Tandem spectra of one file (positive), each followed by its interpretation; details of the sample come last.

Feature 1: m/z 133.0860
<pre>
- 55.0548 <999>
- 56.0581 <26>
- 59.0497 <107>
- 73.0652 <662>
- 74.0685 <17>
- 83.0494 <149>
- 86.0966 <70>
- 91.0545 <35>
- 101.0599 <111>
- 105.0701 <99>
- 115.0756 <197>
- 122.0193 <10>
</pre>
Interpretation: Assigned ions: 115.0756 C6H11O2+, 83.0494 C5H7O+, 73.0652 C4H9O+, 55.0548 C4H7+. Ion formula C6H13O3+; adduct and structure open. Elutes at 2.4 min.

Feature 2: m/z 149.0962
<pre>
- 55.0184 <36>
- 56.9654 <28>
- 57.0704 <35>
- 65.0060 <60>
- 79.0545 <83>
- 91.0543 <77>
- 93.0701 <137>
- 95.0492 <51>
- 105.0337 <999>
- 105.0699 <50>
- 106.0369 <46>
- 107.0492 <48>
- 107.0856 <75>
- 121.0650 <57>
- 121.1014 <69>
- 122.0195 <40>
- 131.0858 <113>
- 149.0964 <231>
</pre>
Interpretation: Peaks explained: 131.0858 C10H11+, 105.0337 C7H5O+, 93.0701 C7H9+. Ion formula C10H13O+; adduct and structure open. Elutes at 2.5 min.

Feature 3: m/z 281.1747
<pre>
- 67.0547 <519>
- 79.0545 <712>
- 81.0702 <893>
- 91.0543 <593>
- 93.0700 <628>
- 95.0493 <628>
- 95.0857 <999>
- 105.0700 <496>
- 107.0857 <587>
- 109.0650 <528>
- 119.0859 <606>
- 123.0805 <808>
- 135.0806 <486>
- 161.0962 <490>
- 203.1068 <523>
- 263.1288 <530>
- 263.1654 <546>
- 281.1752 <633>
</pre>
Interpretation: Fragment formulas: 123.0805 C8H11O+, 95.0857 C7H11+, 81.0702 C6H9+, 79.0545 C6H7+. Ion formula C16H25O4+; adduct and structure open. Elutes at 2.5 min.

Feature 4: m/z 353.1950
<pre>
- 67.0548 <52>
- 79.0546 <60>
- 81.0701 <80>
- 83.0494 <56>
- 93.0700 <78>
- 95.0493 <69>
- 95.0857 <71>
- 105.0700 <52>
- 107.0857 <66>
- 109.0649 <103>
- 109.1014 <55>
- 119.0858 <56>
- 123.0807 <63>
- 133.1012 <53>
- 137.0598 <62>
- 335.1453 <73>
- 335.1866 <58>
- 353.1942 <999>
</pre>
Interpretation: Ion formula C19H29O6+; adduct and structure open. This ion alone may not settle the call. Elutes at 2.5 min.

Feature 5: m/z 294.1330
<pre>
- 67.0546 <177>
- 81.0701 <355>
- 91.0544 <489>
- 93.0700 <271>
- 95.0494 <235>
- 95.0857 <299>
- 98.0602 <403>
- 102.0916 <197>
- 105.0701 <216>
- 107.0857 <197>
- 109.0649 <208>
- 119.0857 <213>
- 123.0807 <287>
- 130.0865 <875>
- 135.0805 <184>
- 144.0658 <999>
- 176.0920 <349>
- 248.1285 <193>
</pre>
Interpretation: Assigned ions: 144.0658 C6H10NO3+, 130.0865 C6H12NO2+, 91.0544 C7H7+. Ion formula C15H20NO5+; adduct and structure open. Elutes at 2.6 min.

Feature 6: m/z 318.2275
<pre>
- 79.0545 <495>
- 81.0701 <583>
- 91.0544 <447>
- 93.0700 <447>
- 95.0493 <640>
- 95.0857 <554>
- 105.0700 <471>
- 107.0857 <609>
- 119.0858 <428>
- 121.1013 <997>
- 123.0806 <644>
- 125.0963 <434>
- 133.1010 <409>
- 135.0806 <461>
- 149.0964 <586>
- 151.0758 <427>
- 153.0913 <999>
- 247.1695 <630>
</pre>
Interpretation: Fragments: 153.0913 C9H13O2+, 123.0806 C8H11O+, 121.1013 C9H13+. Ion formula C16H32NO5+; adduct and structure open. Elutes at 2.6 min.

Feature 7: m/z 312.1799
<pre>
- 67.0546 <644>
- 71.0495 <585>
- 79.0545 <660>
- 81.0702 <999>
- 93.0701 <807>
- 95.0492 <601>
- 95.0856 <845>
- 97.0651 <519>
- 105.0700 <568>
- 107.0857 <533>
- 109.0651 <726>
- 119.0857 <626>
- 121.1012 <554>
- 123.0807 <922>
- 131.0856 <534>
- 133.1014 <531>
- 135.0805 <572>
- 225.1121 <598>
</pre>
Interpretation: Fragments: 123.0807 C8H11O+, 95.0856 C7H11+, 93.0701 C7H9+, 81.0702 C6H9+. Ion formula C16H26NO5+; adduct and structure open. Elutes at 2.6 min.

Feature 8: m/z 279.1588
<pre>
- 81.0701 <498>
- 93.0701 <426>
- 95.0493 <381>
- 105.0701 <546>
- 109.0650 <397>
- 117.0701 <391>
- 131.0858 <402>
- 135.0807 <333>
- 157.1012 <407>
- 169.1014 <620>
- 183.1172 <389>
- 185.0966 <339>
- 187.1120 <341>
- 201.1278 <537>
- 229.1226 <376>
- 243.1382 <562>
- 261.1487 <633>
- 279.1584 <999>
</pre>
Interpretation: Assigned ions: 261.1487 C16H21O3+, 243.1382 C16H19O2+, 169.1014 C13H13+. Ion C16H23O4+, likely [M+H]+ of C16H22O4; structure open. Elutes at 2.6 min.

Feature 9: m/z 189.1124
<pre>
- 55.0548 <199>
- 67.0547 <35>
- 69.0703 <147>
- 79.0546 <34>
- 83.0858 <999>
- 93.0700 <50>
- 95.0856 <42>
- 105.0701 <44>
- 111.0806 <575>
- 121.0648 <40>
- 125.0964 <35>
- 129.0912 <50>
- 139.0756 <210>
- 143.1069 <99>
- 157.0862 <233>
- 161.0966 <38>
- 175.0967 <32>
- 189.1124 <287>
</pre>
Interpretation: Peaks explained: 157.0862 C8H13O3+, 139.0756 C8H11O2+, 111.0806 C7H11O+, 83.0858 C6H11+, 69.0703 C5H9+, 55.0548 C4H7+. Ion formula C9H17O4+; adduct and structure open. Elutes at 2.6 min.

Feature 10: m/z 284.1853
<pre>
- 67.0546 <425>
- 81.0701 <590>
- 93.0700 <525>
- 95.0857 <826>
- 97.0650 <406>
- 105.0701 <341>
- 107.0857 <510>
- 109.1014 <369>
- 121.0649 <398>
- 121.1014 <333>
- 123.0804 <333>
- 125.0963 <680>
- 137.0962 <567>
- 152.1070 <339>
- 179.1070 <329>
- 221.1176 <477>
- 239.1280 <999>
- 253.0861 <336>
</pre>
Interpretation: Ion formula C15H26NO4+; adduct and structure open. Elutes at 2.6 min.

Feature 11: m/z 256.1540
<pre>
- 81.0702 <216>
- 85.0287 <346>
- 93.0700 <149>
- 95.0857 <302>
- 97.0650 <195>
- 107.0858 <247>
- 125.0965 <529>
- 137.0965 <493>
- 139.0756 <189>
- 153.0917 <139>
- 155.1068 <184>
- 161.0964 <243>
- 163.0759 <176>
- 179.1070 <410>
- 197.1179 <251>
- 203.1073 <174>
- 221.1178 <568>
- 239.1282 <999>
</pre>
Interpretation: Peaks explained: 239.1282 C13H19O4+, 221.1178 C13H17O3+, 125.0965 C8H13O+. Ion formula C13H22NO4+; adduct and structure open. Elutes at 2.6 min.

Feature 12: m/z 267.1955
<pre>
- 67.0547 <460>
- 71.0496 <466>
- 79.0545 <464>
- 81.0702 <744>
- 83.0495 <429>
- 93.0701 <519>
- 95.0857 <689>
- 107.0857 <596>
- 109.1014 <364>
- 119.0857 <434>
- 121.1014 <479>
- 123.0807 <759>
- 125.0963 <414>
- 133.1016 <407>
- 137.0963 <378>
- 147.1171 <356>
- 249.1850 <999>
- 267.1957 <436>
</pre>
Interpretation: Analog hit: FA 18:3;O2 | [M+H-H2O]+ | delta -26.0157 | -C2H2. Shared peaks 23, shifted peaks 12. Ion formula C16H27O3+. Treat the relationship as a lead only. Elutes at 2.7 min.

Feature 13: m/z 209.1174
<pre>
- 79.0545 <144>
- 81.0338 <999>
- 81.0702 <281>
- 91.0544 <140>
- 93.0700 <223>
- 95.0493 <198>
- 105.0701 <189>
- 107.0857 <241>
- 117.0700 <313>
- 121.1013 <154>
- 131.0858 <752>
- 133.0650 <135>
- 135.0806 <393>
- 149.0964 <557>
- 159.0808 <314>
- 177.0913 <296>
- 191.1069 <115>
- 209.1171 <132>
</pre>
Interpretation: Fragment formulas: 159.0808 C11H11O+, 149.0964 C10H13O+, 135.0806 C9H11O+, 131.0858 C10H11+, 117.0700 C9H9+, 81.0338 C5H5O+. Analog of Methyl jasmonate (CCC=CCC1C(=O)CCC1CC(=O)OC); mass difference -16.0313, -CH4. (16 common, 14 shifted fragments) So [M+H]+ of C12H16O3. The formula is firmer than the structure. Elutes at 2.7 min.

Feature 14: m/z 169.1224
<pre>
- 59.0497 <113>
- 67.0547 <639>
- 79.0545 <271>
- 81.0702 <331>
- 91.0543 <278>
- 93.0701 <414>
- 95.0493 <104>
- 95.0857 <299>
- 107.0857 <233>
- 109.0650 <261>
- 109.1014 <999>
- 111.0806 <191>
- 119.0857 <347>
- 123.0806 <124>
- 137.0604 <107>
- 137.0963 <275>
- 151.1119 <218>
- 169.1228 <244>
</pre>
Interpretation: Assigned ions: 109.1014 C8H13+, 93.0701 C7H9+, 67.0547 C5H7+. Ion formula C10H17O2+; adduct and structure open. Elutes at 2.7 min.

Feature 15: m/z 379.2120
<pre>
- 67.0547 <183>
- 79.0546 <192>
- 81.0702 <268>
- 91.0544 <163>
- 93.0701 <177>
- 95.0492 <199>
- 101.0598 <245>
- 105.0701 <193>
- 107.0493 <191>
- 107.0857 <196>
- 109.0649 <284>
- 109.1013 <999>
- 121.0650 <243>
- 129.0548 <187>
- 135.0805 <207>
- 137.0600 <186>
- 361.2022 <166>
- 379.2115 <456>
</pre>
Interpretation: Peaks explained: 109.1013 C8H13+, 109.0649 C7H9O+, 101.0598 C5H9O2+, 81.0702 C6H9+. Ion formula C21H31O6+; adduct and structure open. Elutes at 2.7 min.

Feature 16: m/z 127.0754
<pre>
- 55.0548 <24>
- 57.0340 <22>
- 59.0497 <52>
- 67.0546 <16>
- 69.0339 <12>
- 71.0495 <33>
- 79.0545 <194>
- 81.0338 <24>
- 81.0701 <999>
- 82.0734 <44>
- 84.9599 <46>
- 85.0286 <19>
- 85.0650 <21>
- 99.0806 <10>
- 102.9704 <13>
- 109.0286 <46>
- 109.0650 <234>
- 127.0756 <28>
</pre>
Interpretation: Fragment formulas: 109.0650 C7H9O+, 81.0701 C6H9+. Ion formula C7H11O2+; adduct and structure open. Elutes at 2.7 min.

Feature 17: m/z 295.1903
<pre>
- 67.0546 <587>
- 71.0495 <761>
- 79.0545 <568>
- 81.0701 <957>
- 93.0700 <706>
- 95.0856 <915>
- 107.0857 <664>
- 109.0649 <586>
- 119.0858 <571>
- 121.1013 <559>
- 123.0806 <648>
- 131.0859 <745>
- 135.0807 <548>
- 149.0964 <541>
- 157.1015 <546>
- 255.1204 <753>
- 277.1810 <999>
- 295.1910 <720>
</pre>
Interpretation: Fragment formulas: 277.1810 C17H25O3+, 95.0856 C7H11+, 81.0701 C6H9+. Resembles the [M+H-H2O]+ spectrum of FA 18:3;O2 (m/z 293.2111); the precursor differs by +O -CH2. 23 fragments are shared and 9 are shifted. That gives C17H27O4+. Treat the relationship as a lead only. Elutes at 2.7 min.

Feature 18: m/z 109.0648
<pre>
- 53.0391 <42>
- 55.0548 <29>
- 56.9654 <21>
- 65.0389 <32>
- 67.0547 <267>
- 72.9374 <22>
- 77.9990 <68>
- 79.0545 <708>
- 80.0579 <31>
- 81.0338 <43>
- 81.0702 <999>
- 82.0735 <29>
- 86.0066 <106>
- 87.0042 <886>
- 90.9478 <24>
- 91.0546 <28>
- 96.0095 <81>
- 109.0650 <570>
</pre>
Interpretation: Main product ions: 81.0702 C6H9+, 81.0338 C5H5O+, 79.0545 C6H7+, 67.0547 C5H7+, 53.0391 C4H5+. Ion formula C7H9O+; adduct and structure open. Elutes at 2.7 min.

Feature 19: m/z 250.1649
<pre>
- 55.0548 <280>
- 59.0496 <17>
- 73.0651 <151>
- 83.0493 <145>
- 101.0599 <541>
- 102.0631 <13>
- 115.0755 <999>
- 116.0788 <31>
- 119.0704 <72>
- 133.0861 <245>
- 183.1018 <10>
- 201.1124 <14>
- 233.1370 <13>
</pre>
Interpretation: Peaks explained: 133.0861 C6H13O3+, 115.0755 C6H11O2+, 101.0599 C5H9O2+, 83.0493 C5H7O+, 73.0651 C4H9O+, 55.0548 C4H7+. Ion formula C11H24NO5+; adduct and structure open. Elutes at 2.8 min.

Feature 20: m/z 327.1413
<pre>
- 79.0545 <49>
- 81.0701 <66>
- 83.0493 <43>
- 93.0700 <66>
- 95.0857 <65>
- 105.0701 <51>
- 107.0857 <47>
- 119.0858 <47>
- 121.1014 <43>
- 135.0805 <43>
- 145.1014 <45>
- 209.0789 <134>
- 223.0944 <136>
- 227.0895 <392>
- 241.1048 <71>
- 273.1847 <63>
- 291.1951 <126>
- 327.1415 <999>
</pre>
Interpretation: Fragments: 227.0895 C9H16NaO5+, 223.0944 C10H16NaO4+. Ion C14H24NaO7+, likely [M+Na]+ of C14H24O7; structure open. Elutes at 2.8 min.

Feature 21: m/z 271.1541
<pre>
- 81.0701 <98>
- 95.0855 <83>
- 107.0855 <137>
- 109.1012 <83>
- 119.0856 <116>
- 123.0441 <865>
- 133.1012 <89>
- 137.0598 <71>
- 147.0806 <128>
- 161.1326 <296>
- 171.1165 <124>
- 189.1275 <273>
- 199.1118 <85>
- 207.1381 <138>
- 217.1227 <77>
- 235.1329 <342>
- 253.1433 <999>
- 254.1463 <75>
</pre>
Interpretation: Fragments: 253.1433 C14H21O4+, 235.1329 C14H19O3+, 123.0441 C7H7O2+. Ion formula C14H23O5+; adduct and structure open. Elutes at 2.8 min.

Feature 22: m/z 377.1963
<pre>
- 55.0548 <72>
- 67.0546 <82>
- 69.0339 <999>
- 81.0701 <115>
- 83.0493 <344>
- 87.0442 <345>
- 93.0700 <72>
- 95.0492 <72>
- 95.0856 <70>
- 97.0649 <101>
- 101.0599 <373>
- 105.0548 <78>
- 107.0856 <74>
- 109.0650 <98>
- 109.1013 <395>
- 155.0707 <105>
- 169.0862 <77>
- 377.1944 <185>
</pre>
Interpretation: Main product ions: 109.1013 C8H13+, 101.0599 C5H9O2+, 87.0442 C4H7O2+, 69.0339 C4H5O+. Tentative composition C21H29O6+. Elutes at 2.9 min.

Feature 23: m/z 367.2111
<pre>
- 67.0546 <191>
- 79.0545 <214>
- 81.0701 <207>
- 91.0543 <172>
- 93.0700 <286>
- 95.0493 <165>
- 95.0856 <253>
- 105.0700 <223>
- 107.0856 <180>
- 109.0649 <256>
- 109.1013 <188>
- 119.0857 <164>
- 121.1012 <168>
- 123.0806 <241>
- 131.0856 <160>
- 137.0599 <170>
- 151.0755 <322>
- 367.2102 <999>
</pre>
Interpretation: Ion formula C20H31O6+; adduct and structure open. Elutes at 2.9 min.

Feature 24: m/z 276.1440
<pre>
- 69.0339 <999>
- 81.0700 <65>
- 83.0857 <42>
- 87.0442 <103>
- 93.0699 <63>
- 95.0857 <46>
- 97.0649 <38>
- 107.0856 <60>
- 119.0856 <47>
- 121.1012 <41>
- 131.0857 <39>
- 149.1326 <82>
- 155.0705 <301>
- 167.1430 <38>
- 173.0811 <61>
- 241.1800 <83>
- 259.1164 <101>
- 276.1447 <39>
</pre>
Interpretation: Main product ions: 155.0705 C8H11O3+, 69.0339 C4H5O+. Ion C12H22NO6+, likely [M+NH4]+ of C12H18O6; structure open. Elutes at 2.9 min.
Chance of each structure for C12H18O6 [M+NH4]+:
  3,8,12-trimethyl-1,5,9-trioxacyclododecane-2,6,10-trione, CC1CC(=O)OCC(C)C(=O)OC(C)CC(=O)O1: 0.10
  C=C(C)C(=O)OCC(O)C(O)COC(=O)C(=C)C: 0.08
  4,8,12-trimethyl-1,5,9-trioxacyclododecane-2,6,10-trione, CC1CC(=O)OC(C)CC(=O)OC(C)CC(=O)O1: 0.08
  CC=CC(=O)OCC(O)C(O)COC(=O)C=CC: 0.07
  3-[3-[(Z)-but-2-enoyl]oxybutanoyloxy]butanoic acid, CC=CC(=O)OC(C)CC(=O)OC(C)CC(=O)O: 0.05
  other: 0.62

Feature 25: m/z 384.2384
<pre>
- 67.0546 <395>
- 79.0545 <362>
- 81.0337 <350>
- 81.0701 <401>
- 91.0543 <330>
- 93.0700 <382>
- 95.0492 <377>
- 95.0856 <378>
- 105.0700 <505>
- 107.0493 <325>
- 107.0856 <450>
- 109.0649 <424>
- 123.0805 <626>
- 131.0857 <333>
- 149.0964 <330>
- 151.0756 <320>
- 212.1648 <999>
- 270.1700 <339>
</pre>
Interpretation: Assigned ions: 212.1648 C12H22NO2+, 123.0805 C8H11O+, 109.0649 C7H9O+, 107.0856 C8H11+, 105.0700 C8H9+, 81.0701 C6H9+. Ion formula C20H34NO6+; adduct and structure open. Elutes at 2.9 min.

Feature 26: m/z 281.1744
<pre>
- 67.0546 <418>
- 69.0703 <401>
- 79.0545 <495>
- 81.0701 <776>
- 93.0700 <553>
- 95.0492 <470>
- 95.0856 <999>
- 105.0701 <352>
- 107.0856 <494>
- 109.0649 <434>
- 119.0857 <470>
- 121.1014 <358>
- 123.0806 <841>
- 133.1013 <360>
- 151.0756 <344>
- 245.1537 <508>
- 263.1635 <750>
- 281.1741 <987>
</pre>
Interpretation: Ion formula C16H25O4+; adduct and structure open. Elutes at 2.9 min.

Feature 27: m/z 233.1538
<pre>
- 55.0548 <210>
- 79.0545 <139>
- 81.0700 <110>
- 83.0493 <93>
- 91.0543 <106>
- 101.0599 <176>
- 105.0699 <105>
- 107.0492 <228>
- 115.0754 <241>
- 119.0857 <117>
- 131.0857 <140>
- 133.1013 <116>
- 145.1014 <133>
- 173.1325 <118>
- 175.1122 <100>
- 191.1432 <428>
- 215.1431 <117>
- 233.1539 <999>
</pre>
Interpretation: Assigned ions: 191.1432 C13H19O+, 131.0857 C10H11+, 115.0754 C6H11O2+, 107.0492 C7H7O+, 101.0599 C5H9O2+, 55.0548 C4H7+. Ion formula C15H21O2+; adduct and structure open. Elutes at 2.9 min.

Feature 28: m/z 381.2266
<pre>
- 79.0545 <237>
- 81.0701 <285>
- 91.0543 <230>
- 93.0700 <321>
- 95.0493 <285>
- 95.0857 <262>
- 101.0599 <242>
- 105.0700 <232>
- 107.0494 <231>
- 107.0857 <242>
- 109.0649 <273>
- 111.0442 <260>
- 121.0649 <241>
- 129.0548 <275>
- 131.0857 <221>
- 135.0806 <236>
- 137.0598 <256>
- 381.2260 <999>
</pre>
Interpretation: Fragments: 137.0598 C8H9O2+, 109.0649 C7H9O+, 95.0857 C7H11+, 95.0493 C6H7O+, 93.0700 C7H9+, 81.0701 C6H9+. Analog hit: 7-hydroxy-1,4a-dimethyl-9-oxo-7-propan-2-yl-2,3,4,4b,5,6,10,10a-octahydrophenanthrene-1-carboxylic acid | CC(C)C1(O)C=C2C(=O)CC3C(C)(C(=O)O)CCCC3(C)C2CC1 | [M+H]+ | delta +46.0055 | +CH2O2. 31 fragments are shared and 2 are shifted. Formula C21H32O6, [M+H]+. The scaffold is a hypothesis. Elutes at 2.9 min.

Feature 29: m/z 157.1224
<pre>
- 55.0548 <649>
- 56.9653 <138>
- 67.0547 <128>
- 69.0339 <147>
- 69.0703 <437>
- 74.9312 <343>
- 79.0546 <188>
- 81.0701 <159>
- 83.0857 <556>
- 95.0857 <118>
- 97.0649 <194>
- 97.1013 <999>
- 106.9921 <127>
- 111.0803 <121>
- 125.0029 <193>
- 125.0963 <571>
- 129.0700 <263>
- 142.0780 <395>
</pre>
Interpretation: Fragments: 97.1013 C7H13+, 55.0548 C4H7+. Ion formula C9H17O2+; adduct and structure open. Elutes at 2.9 min.

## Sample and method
Source given for the study: environmental samples
MS platform: Q Exactive
Preparation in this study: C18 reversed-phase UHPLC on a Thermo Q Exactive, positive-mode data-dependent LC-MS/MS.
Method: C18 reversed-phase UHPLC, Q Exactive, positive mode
Data set: EMP 500 Metabolomics
Tags: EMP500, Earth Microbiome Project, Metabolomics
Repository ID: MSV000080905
